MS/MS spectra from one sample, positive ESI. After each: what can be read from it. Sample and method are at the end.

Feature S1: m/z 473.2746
116.0743:13 120.0829:14 213.1236:100[C10H17N2O3+] 214.1250:12 233.1639:9
Annotation: Composition C25H37N4O5+; not identified further. Likely class: Polypeptides. Observed at 3.0 min.

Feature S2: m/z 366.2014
102.0949:7 120.0814:9[C8H10N+] 123.1189:5 128.1090:6 145.0510:8[C6H9O4+] 151.0390:4[C8H7O3+] 161.1314:4 166.0548:5 166.0870:13[C9H12NO2+] 173.1295:32[C8H17N2O2+] 190.0533:19 202.1065:10 206.0444:9 207.1123:5 208.0613:100[C10H10NO4+] 209.0652:13 218.0442:8
Annotation: Likely formula C18H27N3O5 ([M+H]+, ion C18H28N3O5+). Observed at 3.1 min.
Structure candidates for C18H27N3O5 [M+H]+, most likely first: Leu-Ser-Phe, CC(C)CC(N)C(=O)NC(CO)C(=O)NC(Cc1ccccc1)C(=O)O (0.05); Ser-Leu-Phe, CC(C)CC(NC(=O)C(N)CO)C(=O)NC(Cc1ccccc1)C(=O)O (0.04); Val-Thr-Phe, CC(C)C(N)C(=O)NC(C(=O)NC(Cc1ccccc1)C(=O)O)C(C)O (0.03); not listed (0.88)

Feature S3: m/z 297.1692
105.0722:29 107.0861:20[C8H11+] 109.1043:16 111.0832:20 119.0880:26 135.1219:40 145.1025:20[C11H13+] 155.0863:20[C12H11+] 159.0846:20 169.1019:24[C13H13+] 171.1179:21[C13H15+] 173.1326:80[C13H17+] 177.0912:17[C11H13O2+] 182.1067:18 187.1152:16 187.1465:25 197.1328:58[C15H17+] 198.1385:16 215.1433:93[C15H19O+ (CH6O4 lost)] 233.1538:100[C15H21O2+ (CH2O2 + H2O lost)] 234.1557:24 243.1360:21
Annotation: Likely formula C16H24O5 ([M+H]+, ion C16H25O5+). Observed at 3.3 min.

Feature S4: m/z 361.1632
177.0918:5[C11H13O2+] 185.0960:8[C13H13O+] 195.0799:6 203.0693:12 209.0968:19[C15H13O+] 209.1335:7[C16H17+] 217.0862:39[C13H13O3+] 223.1110:6 223.1499:6[C17H19+] 224.1189:26 225.1237:8 229.0856:8[C14H13O3+] 230.0908:6 251.1431:53[C18H19O+] 252.1466:9 255.1023:5[C16H15O3+] 268.1090:8 279.1361:8 282.1260:7 297.1490:100[C19H21O3+ (CH2O2 + H2O lost)] 298.1525:21 343.1523:10
Annotation: Likely formula C20H24O6 ([M+H]+, ion C20H25O6+). Observed at 3.5 min.

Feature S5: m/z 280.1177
97.0680:5 105.0721:4 147.1172:6[C11H15+] 165.0194:4[C8H5O4+] 166.0501:9[C8H8NO3+] 178.0515:100[C9H8NO3+] 179.0553:10 192.0664:53[C10H10NO3+ (C4H8O2 lost)] 193.0662:7 219.0549:5 234.1112:41
Annotation: Likely formula C14H17NO5 ([M+H]+, ion C14H18NO5+). Observed at 3.6 min.
Structure candidates for C14H17NO5 [M+H]+, most likely first: CC(C)CC(C(=O)O)N1Cc2c(O)cc(O)cc2C1=O (in silico) (0.22); not listed (0.78)

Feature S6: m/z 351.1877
105.0726:4 120.0809:5[C8H10N+] 132.0819:44[C9H10N+] 133.0860:5 192.1025:100[C11H14NO2+] 193.1061:11
Annotation: Likely formula C18H26N2O5 ([M+H]+, ion C18H27N2O5+). Likely class: Carboxylic acids and derivatives. Observed at 3.6 min.
Structure candidates for C18H26N2O5 [M+H]+, most likely first: CC(C)CC(NC(=O)C(Cc1ccccc1)NCCC(=O)O)C(=O)O (0.37); not listed (0.63)

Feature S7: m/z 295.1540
107.0903:30 119.0874:36 131.0873:24[C10H11+] 135.1191:29 143.0882:43 145.0513:38[C6H9O4+] 159.1182:24[C12H15+] 161.1331:34[C12H17+] 171.1173:56[C13H15+] 173.1311:51 183.1142:25 185.1338:76[C14H17+] 186.1384:31 187.1485:40[C14H19+] 189.1288:42[C13H17O+] 195.1177:28[C15H15+] 197.1337:29[C15H17+ (CH6O5 lost)] 202.1100:67 213.1281:58[C15H17O+ (CH6O4 lost)] 215.1455:32[C15H19O+ (CH4O4 lost)] 231.1377:100[C15H19O2+ (CH2O2 + H2O lost)] 233.1530:54
Annotation: Likely formula C16H22O5 ([M+H]+, ion C16H23O5+). Observed at 3.7 min.
Structure candidates for C16H22O5 [M+H]+, most likely first: Oidiolactone e, CC1(C(=O)O)CCCC2(C)C3CC(=O)OCC3(O)C=CC12 (0.07); Oidiolactone F, CC1(C(=O)O)CCCC2(C)C1CC=C1COC(=O)CC12O (0.04); not listed (0.89)

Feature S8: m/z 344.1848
107.0890:12 133.1056:8 145.0668:71 145.1006:8 146.0639:11 147.0868:11 155.0821:9 159.0766:12 186.0970:9 189.0878:9 199.0727:8 201.1268:9 202.1073:10[C9H16NO4+] 216.1028:11[C13H14NO2+] 227.1103:10 253.1583:42[C18H21O+ (C2H5NO3 lost)] 254.1557:19[C17H20NO+ (C3H6O3 lost)] 281.1512:24 299.1642:100[C19H23O3+ (CH3NO lost)] 300.1682:10 314.1741:7 327.1566:10
Annotation: Composition C20H26NO4+; not identified further. Observed at 4.1 min.

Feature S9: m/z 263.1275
105.0703:40[C8H9+] 115.0551:27[C9H7+] 119.0876:28 128.0657:40 129.0706:61[C10H9+] 131.0862:100[C10H11+] 142.0785:33[C11H10+•] 143.0856:39[C11H11+] 147.0836:22 155.0880:27 156.0943:36[C12H12+•] 157.0648:50[C11H9O+] 157.1031:38[C12H13+] 159.0833:30 161.1340:24[C12H17+] 171.1159:45 175.0762:52[C11H11O2+ (C4H8O2 lost)] 184.0969:28 199.1097:49 204.0754:22 217.1218:39 245.1197:30[C15H17O3+ (H2O lost)]
Annotation: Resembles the [M+H-H2O]+ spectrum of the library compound (CC1C(=O)CC2C3CCC(C(=O)O)C12CC3(C)CO, m/z 249.1485); the precursor differs by +O -H2. That gives C15H19O4+. Treat the relationship as a lead only. Observed at 4.2 min.

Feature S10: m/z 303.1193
109.1046:8 145.0559:8 147.1175:9[C11H15+] 159.0825:10 159.1212:8 171.0814:100[C12H11O+] 171.1178:14[C13H15+] 172.0835:8 187.1505:7 203.0687:7[C10H12NaO3+] 211.1136:17[C15H15O+ (H5NaO4 lost)] 214.0995:8 227.1441:14 228.1475:9 229.1226:59 230.1265:7 265.1562:8 267.1769:15 268.1739:8 283.1665:7 285.1843:20 303.1166:16
Annotation: Composition C15H20NaO5+; not identified further. Observed at 4.2 min.

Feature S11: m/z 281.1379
105.0715:55[C8H9+] 107.0866:24[C8H11+] 119.0863:25[C9H11+] 129.0706:38[C10H9+] 131.0868:29[C10H11+] 133.1026:33[C10H13+] 143.0847:40 145.1032:38 147.0810:29[C10H11O+] 156.0940:23[C12H12+•] 157.1020:53[C12H13+] 161.1348:30 171.1168:72[C13H15+] 175.0769:44[C11H11O2+] 175.1496:100[C13H19+] 189.1276:80[C13H17O+ (C2H4O4 lost)] 189.1632:29 199.1110:37 199.1503:51 203.0674:35 217.1228:27[C14H17O2+ (CH2O2 + H2O lost)] 217.1570:26
Annotation: Likely formula C15H20O5 ([M+H]+, ion C15H21O5+). Observed at 4.2 min.
Structure candidates for C15H20O5 [M+H]+, most likely first: Koningic acid, CC(C)C1CCC2(CO2)C2C(=O)OCC(C(=O)O)=CC12 (0.13); CC(C)C1CCC2=C(C(=O)OC2)C1C=C(CO)C(=O)O (0.04); not listed (0.83)

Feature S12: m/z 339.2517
105.0702:27[C8H9+] 119.0876:44 121.1030:39 133.1026:53[C10H13+] 135.1175:52[C10H15+] 145.1032:31 147.1181:100[C11H15+] 149.1334:60[C11H17+] 161.1311:61 163.1110:22 175.1488:93[C13H19+] 176.1526:24 177.1284:21[C12H17O+] 177.1644:51[C13H21+] 187.1474:27 189.1610:26 193.1229:30[C12H17O2+] 207.1382:23[C13H19O2+] 221.1539:53[C14H21O2+] 257.2297:25 273.2162:25 275.2383:78[C19H31O+ (CH2O2 + H2O lost)]
Annotation: Composition C20H35O4+; not identified further. Observed at 4.5 min.

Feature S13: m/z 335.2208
105.0722:32 107.0894:25 119.0858:24[C9H11+] 133.1028:33[C10H13+] 145.1030:45[C11H13+] 147.1180:38[C11H15+] 157.1020:31[C12H13+] 159.1179:88[C12H15+] 161.1325:58[C12H17+] 171.1177:53[C13H15+] 173.1335:89[C13H17+] 183.1177:34[C14H15+] 187.1453:31 197.1340:66 211.1489:49 215.1414:42 253.1949:100[C19H25+ (CH6O4 lost)] 254.1978:27 271.2063:91[C19H27O+ (CH2O2 + H2O lost)] 281.1889:27 289.2155:43 299.2019:44[C20H27O2+ (2 H2O lost)]
Annotation: Likely formula C20H30O4 ([M+H]+, ion C20H31O4+). Observed at 4.5 min.

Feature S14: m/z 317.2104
105.0754:28 107.0871:28[C8H11+] 123.1196:38 133.1037:43 143.0875:27 145.1044:70 157.1042:36 159.1169:58[C12H15+] 161.1340:37[C12H17+] 171.1185:76[C13H15+] 173.1345:100[C13H17+] 175.1485:77[C13H19+] 183.1174:32[C14H15+] 185.1308:26 197.1325:71[C15H17+] 211.1461:61 213.1632:45 215.1425:28 221.1562:27[C14H21O2+ (C6H8O lost)] 253.1956:82[C19H25+ (CH2O2 + H2O lost)] 271.2057:73[C19H27O+ (CH2O2 lost)] 299.2000:27
Annotation: Composition C20H29O3+; not identified further. Observed at 4.5 min.

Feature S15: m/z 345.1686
155.0868:7[C12H11+] 157.1018:11[C12H13+] 177.0560:12[C10H9O3+] 217.0861:100[C13H13O3+] 218.0887:15 229.0862:13[C14H13O3+] 235.1471:4 243.1015:19[C15H15O3+] 253.1578:15 299.1643:10[C19H23O3+ (CH2O2 lost)] 345.1708:10[C20H25O5+ (precursor)]
Annotation: Likely formula C20H24O5 ([M+H]+, ion C20H25O5+). Observed at 4.5 min.
Structure candidates for C20H24O5 [M+H]+, most likely first: CC(C(=O)O)c1ccc2c(c1)C(=O)CC1C(C)(C(=O)O)CCCC21C (in silico) (0.19); CC1(C(=O)O)CCCC2(C)C3=C(CCC12)C(=O)C1=C(CC3)C(=O)OC1 (0.05); not listed (0.76)

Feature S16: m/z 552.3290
104.1097:17 184.0739:100[C5H15NO4P+] 185.0768:6 464.2400:14[C21H39NO8P+ (C5H12O lost)]
Annotation: Likely formula C26H50NO9P ([M+H]+, ion C26H51NO9P+). Observed at 5.0 min.

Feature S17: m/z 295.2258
95.0870:26[C7H11+] 97.1045:12 105.0712:27[C8H9+] 107.0558:12 107.0884:45 109.1031:26 117.0732:20 119.0863:33[C9H11+] 121.1029:21 125.0992:13 131.0891:13 133.1016:17[C10H13+] 135.0838:17 135.1175:28[C10H15+] 145.1028:38[C11H13+] 147.1194:17 151.1133:100[C10H15O+] 161.1311:12 163.1117:50[C11H15O+] 173.1335:11 179.1465:14 277.2179:65[C18H29O2+ (H2O lost)]
Annotation: Composition C18H31O3+; not identified further. Observed at 5.1 min.

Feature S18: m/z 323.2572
95.0885:25 107.0882:19 109.1031:27 121.1043:39 123.1177:10[C9H15+] 133.1017:15[C10H13+] 135.1185:66[C10H15+] 136.1218:11 147.1179:12[C11H15+] 149.1343:100[C11H17+] 150.1359:14 161.1343:8[C12H17+] 163.1490:40[C12H19+] 175.1492:8[C13H19+] 177.1650:29[C13H21+] 189.1636:15[C14H21+] 191.1808:13[C14H23+] 203.1796:12[C15H23+] 259.2420:14[C19H31+ (CH2O2 + H2O lost)] 277.2522:64[C19H33O+ (CH2O2 lost)] 278.2575:10 287.2346:11
Annotation: Tentative: Imbricatolic Acid (C20H34O3, [M+H]+), C=C1CCC2C(C)(C(=O)O)CCCC2(C)C1CCC(C)CCO, or a close isomer. Observed at 5.7 min.

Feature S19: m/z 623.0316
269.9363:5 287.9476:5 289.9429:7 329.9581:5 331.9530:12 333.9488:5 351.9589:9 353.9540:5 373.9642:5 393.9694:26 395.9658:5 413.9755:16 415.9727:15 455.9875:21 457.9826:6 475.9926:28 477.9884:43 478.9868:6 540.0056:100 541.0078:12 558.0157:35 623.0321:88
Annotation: Unassigned. Observed at 6.0 min.

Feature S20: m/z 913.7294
135.1178:5[C10H15+] 163.1503:13 177.1656:7[C13H21+] 189.1635:13 191.1793:100[C14H23+] 192.1833:20 203.1802:50[C15H23+] 204.1815:8 205.1960:18[C15H25+] 207.1753:8[C14H23O+] 217.1962:13[C16H25+] 221.1918:5[C15H25O+] 235.1704:8[C15H23O2+] 247.1708:10[C16H23O2+] 249.1852:43[C16H25O2+] 250.1898:10 393.3514:14[C29H45+] 411.3623:85[C29H47O+] 412.3666:26 439.3563:67 440.3605:27 441.3617:5
Annotation: Composition C60H97O6+; not identified further. Observed at 7.2 min.

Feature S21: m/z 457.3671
95.0879:22 107.0878:22 109.1023:28[C8H13+] 121.1014:46[C9H13+] 133.1040:19 135.1192:23 149.1341:39[C11H17+] 163.1492:65[C12H19+] 175.1493:31[C13H19+] 177.1635:38[C13H21+] 179.1459:21 189.1638:78[C14H21+] 191.1786:68 201.1641:24[C15H21+] 203.1809:100[C15H23+] 217.1917:21 229.1958:19[C17H25+] 231.2113:36[C17H27+] 297.2610:22[C22H33+] 315.2620:26 411.3643:61[C29H47O+ (CH2O2 lost)] 412.3637:22
Annotation: Likely formula C30H48O3 ([M+H]+, ion C30H49O3+). Observed at 7.2 min.
Structure candidates for C30H48O3 [M+H]+, most likely first: Oleanolic acid, CC1(C)CCC2(C(=O)O)CCC3(C)C(=CCC4C5(C)CCC(O)C(C)(C)C5CCC43C)C2C1 (0.30); Ursolic acid, CC1CCC2(C(=O)O)CCC3(C)C(=CCC4C5(C)CCC(O)C(C)(C)C5CCC43C)C2C1C (0.15); CC(C)=C1CCC2(C(=O)O)CCC3(C)C(CCC4C5(C)CCC(O)C(C)(C)C5CCC43C)C12 (0.08); 28-oxoallobetulin, CC1(C)CCC23CCC4(C)C(CCC5C6(C)CCC(O)C(C)(C)C6CCC54C)C2C1OC3=O (0.04); Maprounic acid, CC1(C)CCC2(C(=O)O)CC=C3C(C)(CCC4C3(C)CCC3C(C)(C)C(O)CCC43C)C2C1 (0.03); not listed (0.40)

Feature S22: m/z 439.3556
95.0887:12 107.0882:17 109.1035:13 119.0875:18 121.1024:15[C9H13+] 133.1031:19 135.1182:24[C10H15+] 137.1341:9[C10H17+] 147.1188:16 149.1335:40[C11H17+] 161.1334:17[C12H17+] 163.1514:10 177.1633:11 189.1645:72[C14H21+] 191.1802:51[C14H23+] 201.1638:26[C15H21+] 203.1794:100[C15H23+] 204.1834:18 205.1951:34[C15H25+] 215.1794:17[C16H23+] 217.1956:10[C16H25+] 249.1825:11
Annotation: Composition C30H47O2+; not identified further. Observed at 7.2 min.

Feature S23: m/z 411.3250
145.1019:7[C11H13+] 147.0819:4[C10H11O+] 173.0971:100[C12H13O+] 174.1001:18 175.1123:16[C12H15O+] 189.0905:4 191.1077:92[C12H15O2+] 192.1116:7 213.1261:7 393.3151:9[C28H41O+ (H2O lost)]
Annotation: Composition C28H43O2+; not identified further. Likely class: Steroids and steroid derivatives. Observed at 7.8 min.

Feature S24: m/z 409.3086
147.1186:36[C11H15+] 157.1032:39 169.0998:34 173.0965:89[C12H13O+] 173.1340:31[C13H17+] 181.1020:39[C14H13+] 183.1175:86[C14H15+] 185.1348:31 191.1077:92[C12H15O2+] 195.1179:57[C15H15+] 197.1328:100[C15H17+] 209.1299:40 223.1479:35[C17H19+] 225.1281:36[C16H17O+] 237.1646:47[C18H21+] 239.1423:35 247.1514:45 249.1594:33 267.1729:53 363.3052:57[C27H39+ (CH2O2 lost)] 391.2942:49 409.3091:36[C28H41O2+ (precursor)]
Annotation: Composition C28H41O2+; not identified further. Observed at 7.9 min.

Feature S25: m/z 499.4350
95.0869:47[C7H11+] 97.1021:15[C7H13+] 107.0868:48[C8H11+] 109.1039:53 111.0836:19 121.1020:41[C9H13+] 123.1194:21 125.0997:20 135.1187:75 139.1139:25 149.1340:53[C11H17+] 153.1271:28 163.1481:33[C12H19+] 167.1427:17 177.1648:17[C13H21+] 181.1597:27[C12H21O+] 191.1808:88[C14H23+] 192.1827:23 209.1897:100[C14H25O+] 219.2112:63[C16H27+] 237.2220:66[C16H29O+] 445.4047:21[C30H53O2+ (3 H2O lost)]
Annotation: Likely formula C30H58O5 ([M+H]+, ion C30H59O5+). Observed at 8.3 min.

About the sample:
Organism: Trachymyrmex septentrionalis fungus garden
Acquired on: maXis
Time: day 2
Treatment: Trichoderma sp. JKS1884
Extract: dichloromethane:methanol 2:1
Material: fungus garden
Title: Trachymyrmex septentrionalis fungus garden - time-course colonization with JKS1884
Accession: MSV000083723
